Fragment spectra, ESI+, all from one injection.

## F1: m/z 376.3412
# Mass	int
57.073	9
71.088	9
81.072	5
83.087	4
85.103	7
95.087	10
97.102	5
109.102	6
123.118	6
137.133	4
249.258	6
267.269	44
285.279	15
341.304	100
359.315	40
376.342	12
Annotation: Ion C21H46NO4+, likely [M+NH4]+ of C21H42O4; structure open. Class: Glycerolipids. (p = 1.00). Retention 231 s.
Fragment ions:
  97.102: C7H13+
  109.102: C8H13+
  123.118: C9H15+
  137.133: C10H17+
  249.258: C18H33+
  267.269: C18H35O+
  285.279: C18H37O2+ (loss of C3H9NO2)
  341.304: C21H41O3+ (loss of H2O + NH3)
  359.315: C21H43O4+ (loss of NH3)
  376.342: precursor

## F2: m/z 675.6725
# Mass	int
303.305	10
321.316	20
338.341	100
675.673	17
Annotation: Ion formula C44H87N2O2+; adduct and structure open. Class: Fatty Acyls. (p = 0.98). Retention 275 s.
Fragment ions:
  303.305: C22H39+
  321.316: C22H41O+
  338.341: C22H44NO+
  675.673: precursor

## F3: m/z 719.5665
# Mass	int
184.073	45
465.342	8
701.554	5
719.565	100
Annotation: Ion C39H80N2O7P+, likely [M+H]+ of C39H79N2O7P; structure open. (p = 0.92). Retention 296 s.
Fragment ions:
  184.073: C5H15NO4P+
  465.342: C23H50N2O5P+
  719.565: precursor

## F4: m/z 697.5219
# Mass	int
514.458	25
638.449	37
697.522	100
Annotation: Lipid SM 32:1;O2 (C37H75N2O6P, [M+Na]+); chains and positions are not fixed. (p = 0.97). Retention 313 s.
Fragment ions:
  638.449: C34H66NNaO6P+ (loss of C3H9N)
  697.522: precursor

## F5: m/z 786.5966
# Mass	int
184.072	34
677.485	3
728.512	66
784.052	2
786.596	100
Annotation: Lipid: PC 36:2 (C44H84NO8P, [M+H]+). Sum composition; the individual chains are not resolved. Retention 315 s.
Fragment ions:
  184.072: C9H12O4+•
  786.596: precursor

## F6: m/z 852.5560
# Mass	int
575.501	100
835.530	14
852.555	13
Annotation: Ion C43H83NO13P+, likely [M+NH4]+ of C43H79O13P; structure open. Class: Glycerophospholipids. (p = 0.97). Retention 319 s.
Fragment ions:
  575.501: C37H67O4+
  835.530: C43H80O13P+ (loss of NH3)
  852.555: precursor

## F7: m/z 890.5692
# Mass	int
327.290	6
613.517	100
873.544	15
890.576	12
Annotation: Ion C46H85NO13P+, likely [M+NH4]+ of C46H81O13P; structure open. Class: Glycerophospholipids. (p = 0.99). Retention 339 s.
Fragment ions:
  327.290: C20H39O3+
  613.517: C40H69O4+
  873.544: C46H82O13P+ (loss of NH3)
  890.576: precursor

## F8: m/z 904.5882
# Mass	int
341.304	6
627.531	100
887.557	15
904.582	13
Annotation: Ion C47H87NO13P+, likely [M+NH4]+ of C47H83O13P; structure open. Class: Glycerophospholipids. (p = 0.99). Retention 354 s.
Fragment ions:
  341.304: C21H41O3+
  904.582: precursor

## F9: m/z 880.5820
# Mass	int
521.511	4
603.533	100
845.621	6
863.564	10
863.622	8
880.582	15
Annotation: Level 3: PI 36:2 | C45H83O13P | [M+NH4]+. Retention 356 s.
Fragment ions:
  603.533: C39H71O4+
  863.564: C45H84O13P+ (loss of NH3)

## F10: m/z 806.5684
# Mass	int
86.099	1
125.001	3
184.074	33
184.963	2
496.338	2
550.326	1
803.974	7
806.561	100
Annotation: PC 38:6, C46H80NO8P, [M+H]+; phosphatidylcholine by its class-specific fragments. Retention 371 s.
Fragment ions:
  125.001: C2H6O4P+
  184.074: C5H15NO4P+
  496.338: C24H51NO7P+
  806.561: precursor

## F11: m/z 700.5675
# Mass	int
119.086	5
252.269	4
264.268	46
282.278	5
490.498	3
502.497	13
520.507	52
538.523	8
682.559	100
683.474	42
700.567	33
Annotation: [M+H]+ of HexCer 18:1;O2/16:0, C40H77NO8 (rule-based lipid annotation). Double-bond positions are not determined. Retention 375 s.
Fragment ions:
  119.086: C9H11+
  252.269: C17H34N+
  264.268: C18H34N+
  282.278: C18H36NO+
  502.497: C34H64NO+
  520.507: C34H66NO2+
  538.523: C34H68NO3+
  682.559: C40H76NO7+ (loss of H2O)
  700.567: precursor

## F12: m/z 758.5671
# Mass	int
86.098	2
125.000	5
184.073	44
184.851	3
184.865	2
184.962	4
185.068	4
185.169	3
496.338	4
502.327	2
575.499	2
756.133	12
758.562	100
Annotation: PC 34:2, C42H80NO8P, [M+H]+; phosphatidylcholine by its class-specific fragments. Retention 388 s.
Fragment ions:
  125.000: C2H6O4P+
  184.073: C5H15NO4P+
  496.338: C24H51NO7P+
  502.327: C26H49NO6P+
  758.562: precursor

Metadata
Sample origin: Homo sapiens
Material: fasted plasma
Clinical group: bipolar disorder (type I)
Method: positive mode QTOF
Study: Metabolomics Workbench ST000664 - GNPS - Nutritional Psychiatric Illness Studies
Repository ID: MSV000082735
